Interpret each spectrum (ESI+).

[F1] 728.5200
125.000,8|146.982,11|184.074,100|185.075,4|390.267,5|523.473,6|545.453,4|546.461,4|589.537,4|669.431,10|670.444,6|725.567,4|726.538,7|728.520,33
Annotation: Composition C38H76NNaO8P+; not identified further. Likely class: Glycerophospholipids. Another ion of the same compound would help confirm this. (p = 0.98). RT 11.3 min.

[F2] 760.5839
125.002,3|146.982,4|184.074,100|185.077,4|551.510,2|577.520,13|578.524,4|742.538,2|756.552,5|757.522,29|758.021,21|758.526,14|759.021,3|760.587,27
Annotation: Fragment formulas: 577.520 C37H69O4+, 184.074 C5H15NO4P+. Lipid PC 34:1 (C42H82NO8P, [M+H]+); chains and positions are not fixed. (p = 0.96). RT 11.4 min.

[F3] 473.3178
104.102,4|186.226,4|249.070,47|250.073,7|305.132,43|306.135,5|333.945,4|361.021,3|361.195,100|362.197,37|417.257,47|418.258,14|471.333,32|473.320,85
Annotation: Peaks explained: 417.257 C25H38O3P+, 361.195 C21H30O3P+. Ion C29H46O3P+, likely [M+H]+ of C29H45O3P; structure open. Likely class: Benzene and substituted derivatives. (p = 0.91). RT 11.4 min.
Structure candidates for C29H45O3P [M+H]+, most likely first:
0.25 CC(C)(C)c1ccc(OP(C)(=O)Oc2ccc(C(C)(C)C)cc2C(C)(C)C)c(C(C)(C)C)c1
0.14 bis(2,4-ditert-butylphenyl) methyl phosphite, COP(Oc1ccc(C(C)(C)C)cc1C(C)(C)C)Oc1ccc(C(C)(C)C)cc1C(C)(C)C
0.11 Cc1cc(C(C)(C)C)c(OP(O)Oc2ccc(C(C)(C)C)cc2C(C)(C)C)c(C(C)(C)C)c1
0.50 other

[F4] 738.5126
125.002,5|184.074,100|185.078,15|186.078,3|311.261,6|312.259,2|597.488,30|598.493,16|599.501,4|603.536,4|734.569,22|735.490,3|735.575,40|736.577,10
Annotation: Assigned ions: 603.536 C39H71O4+, 184.074 C5H15NO4P+. Composition C41H73NO8P+; not identified further. Likely class: Glycerophospholipids. (p = 0.99). RT 12.1 min.

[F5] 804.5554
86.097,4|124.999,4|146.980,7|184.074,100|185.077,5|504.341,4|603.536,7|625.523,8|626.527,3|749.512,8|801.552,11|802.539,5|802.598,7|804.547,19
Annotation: Main product ions: 749.512 C43H74O8P+, 603.536 C39H71O4+, 184.074 C5H15NO4P+. Lipid PC 38:7 (C46H78NO8P, [M+H]+); chains and positions are not fixed. (p = 0.91). RT 12.2 min.

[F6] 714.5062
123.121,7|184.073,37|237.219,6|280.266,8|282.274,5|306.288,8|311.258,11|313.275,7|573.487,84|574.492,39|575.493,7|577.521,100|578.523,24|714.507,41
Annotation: Main product ions: 577.521 C37H69O4+, 573.487 C37H65O4+, 313.275 C19H37O3+, 311.258 C19H35O3+, 184.073 C5H15NO4P+. Composition C39H73NO8P+; not identified further. Likely class: Glycerophospholipids. (p = 1.00). RT 12.3 min.

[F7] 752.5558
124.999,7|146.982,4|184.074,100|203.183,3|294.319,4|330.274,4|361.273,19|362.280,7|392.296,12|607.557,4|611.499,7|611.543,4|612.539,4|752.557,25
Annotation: Peaks explained: 392.296 C27H38NO+, 361.273 C23H37O3+, 184.074 C5H15NO4P+, 124.999 C2H6O4P+. Composition C43H79NO7P+; not identified further. Likely class: Glycerophospholipids. (p = 0.95). RT 12.6 min.

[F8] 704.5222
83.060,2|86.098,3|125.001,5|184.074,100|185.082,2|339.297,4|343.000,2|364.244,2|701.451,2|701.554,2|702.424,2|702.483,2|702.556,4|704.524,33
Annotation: Lipid: PC 30:1 (C38H74NO8P, [M+H]+). Sum composition; the individual chains are not resolved. RT 12.9 min.

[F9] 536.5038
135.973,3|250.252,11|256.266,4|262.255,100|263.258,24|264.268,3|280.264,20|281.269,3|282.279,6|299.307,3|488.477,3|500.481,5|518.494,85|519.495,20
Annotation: Main product ions: 518.494 C34H64NO2+, 500.481 C34H62NO+, 282.279 C18H36NO+, 280.264 C18H34NO+, 262.255 C18H32N+, 250.252 C17H32N+. Ion C34H66NO3+, likely [M+H]+ of C34H65NO3; structure open. Likely class: Sphingolipids. (p = 0.99). RT 13.0 min.

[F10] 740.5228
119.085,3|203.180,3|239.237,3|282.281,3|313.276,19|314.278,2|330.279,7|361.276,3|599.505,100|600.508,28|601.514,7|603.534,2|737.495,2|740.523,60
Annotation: Fragments: 599.505 C39H67O4+, 313.276 C19H37O3+. PE 36:4, C41H74NO8P, [M+H]+; phosphatidylethanolamine by its class-specific fragments. Only the total of carbons and double bonds is known. RT 13.3 min.

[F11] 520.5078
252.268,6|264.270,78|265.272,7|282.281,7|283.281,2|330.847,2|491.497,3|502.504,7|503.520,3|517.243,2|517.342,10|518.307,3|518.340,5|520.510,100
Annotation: Fragments: 282.281 C18H36NO+, 264.270 C18H34N+. Cer 18:1;O2/16:0, C34H67NO3, [M+H-H2O]+; ceramide by its class-specific fragments. Double-bond positions are not determined. RT 13.7 min.

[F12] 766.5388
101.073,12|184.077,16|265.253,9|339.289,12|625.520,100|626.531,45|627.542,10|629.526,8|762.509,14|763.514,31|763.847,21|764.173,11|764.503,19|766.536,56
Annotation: Peaks explained: 629.526 C37H74O5P+, 626.531 C37H73NO4P+, 339.289 C21H39O3+, 265.253 C18H33O+, 184.077 C12H10NO+. Composition C43H77NO8P+; not identified further. Likely class: Glycerophospholipids. (p = 0.99). RT 13.9 min.

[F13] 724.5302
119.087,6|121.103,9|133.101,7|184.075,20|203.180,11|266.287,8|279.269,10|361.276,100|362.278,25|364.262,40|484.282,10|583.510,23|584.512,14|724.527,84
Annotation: Fragment formulas: 583.510 C39H67O3+, 364.262 C18H39NO4P+, 361.276 C23H37O3+. Composition C41H75NO7P+; not identified further. Likely class: Glycerophospholipids. (p = 0.99). RT 14.6 min.

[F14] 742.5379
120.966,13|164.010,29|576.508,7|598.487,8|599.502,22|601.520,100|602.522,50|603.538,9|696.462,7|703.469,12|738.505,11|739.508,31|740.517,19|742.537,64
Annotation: Peaks explained: 603.538 C39H71O4+, 601.520 C39H69O4+, 599.502 C39H67O4+. Composition C41H77NO8P+; not identified further. Likely class: Glycerophospholipids. (p = 0.99). RT 14.6 min.

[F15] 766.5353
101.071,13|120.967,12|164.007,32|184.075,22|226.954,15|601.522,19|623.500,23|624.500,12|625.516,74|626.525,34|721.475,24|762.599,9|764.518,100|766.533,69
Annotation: Fragment formulas: 626.525 C37H73NO4P+, 601.522 C39H69O4+, 184.075 C12H10NO+. Precursor ion composition C43H77NO8P+; no structure assigned. RT 14.6 min.

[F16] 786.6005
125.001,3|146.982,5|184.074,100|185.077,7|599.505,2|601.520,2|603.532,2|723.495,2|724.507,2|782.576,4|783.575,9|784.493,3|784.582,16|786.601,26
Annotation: Composition C44H85NO8P+; not identified further. Likely class: Glycerophospholipids. (p = 1.00). RT 14.6 min.

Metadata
Organism or sample type: Mus musculus
MS platform: Bruker impact HD (Q-TOF)
Preparation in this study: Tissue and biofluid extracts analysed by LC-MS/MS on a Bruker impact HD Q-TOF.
Material: fetal intestine
Treatment: saline (vehicle control)
Time: embryonic day 17.5
Project: Maternal and fetal metabolites during MIA (mouse) E17.5
